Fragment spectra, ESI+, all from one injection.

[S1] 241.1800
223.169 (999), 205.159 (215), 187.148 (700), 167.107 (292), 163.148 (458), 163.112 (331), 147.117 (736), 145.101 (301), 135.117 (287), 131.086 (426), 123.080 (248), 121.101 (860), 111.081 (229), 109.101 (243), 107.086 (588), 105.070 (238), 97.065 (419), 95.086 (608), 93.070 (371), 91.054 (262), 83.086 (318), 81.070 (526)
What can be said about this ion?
Likely formula C14H24O3 ([M+H]+, ion C14H25O3+). RT 9.1 min.
Peak assignments: 223.169 C14H23O2+ loss of H2O; 205.159 C14H21O+ loss of 2 H2O; 187.148 C14H19+ loss of 3 H2O; 167.107 C10H15O2+ loss of C4H10O; 163.148 C12H19+ loss of C2H6O3; 163.112 C11H15O+ loss of C3H10O2; 147.117 C11H15+ loss of C3H10O3; 145.101 C11H13+ loss of C3H12O3; 135.117 C10H15+; 131.086 C10H11+; 111.081 C7H11O+; 109.101 C8H13+; 107.086 C8H11+; 105.070 C8H9+; 97.065 C6H9O+; 95.086 C7H11+; 93.070 C7H9+; 91.054 C7H7+; 83.086 C6H11+; 81.070 C6H9+

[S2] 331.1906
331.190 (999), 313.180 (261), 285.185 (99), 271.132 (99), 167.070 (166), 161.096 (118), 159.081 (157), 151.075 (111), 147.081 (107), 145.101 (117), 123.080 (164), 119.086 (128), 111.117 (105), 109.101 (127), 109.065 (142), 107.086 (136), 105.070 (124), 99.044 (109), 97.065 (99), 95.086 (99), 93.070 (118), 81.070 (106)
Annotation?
Ion formula C20H27O4+; adduct and structure open. RT 9.0 min.
Peak assignments: 331.190 C20H27O4+ (precursor); 313.180 C20H25O3+ loss of H2O; 285.185 C19H25O2+ loss of CH2O2; 167.070 C9H11O3+; 161.096 C11H13O+; 159.081 C11H11O+; 151.075 C9H11O2+; 147.081 C10H11O+; 145.101 C11H13+; 119.086 C9H11+; 111.117 C8H15+; 109.101 C8H13+; 109.065 C7H9O+; 107.086 C8H11+; 105.070 C8H9+; 99.044 C5H7O2+; 97.065 C6H9O+; 95.086 C7H11+; 93.070 C7H9+; 81.070 C6H9+

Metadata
Source given for the study: environmental samples
MS platform: Q Exactive
Preparation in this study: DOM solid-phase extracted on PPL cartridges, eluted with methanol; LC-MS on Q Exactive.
Run details: material: seawater dissolved organic matter (PPL extract); extract: PPL solid-phase extraction, methanol; setting: water depth 12 m
Data set: DOM - Patagonia Fjord
Accession: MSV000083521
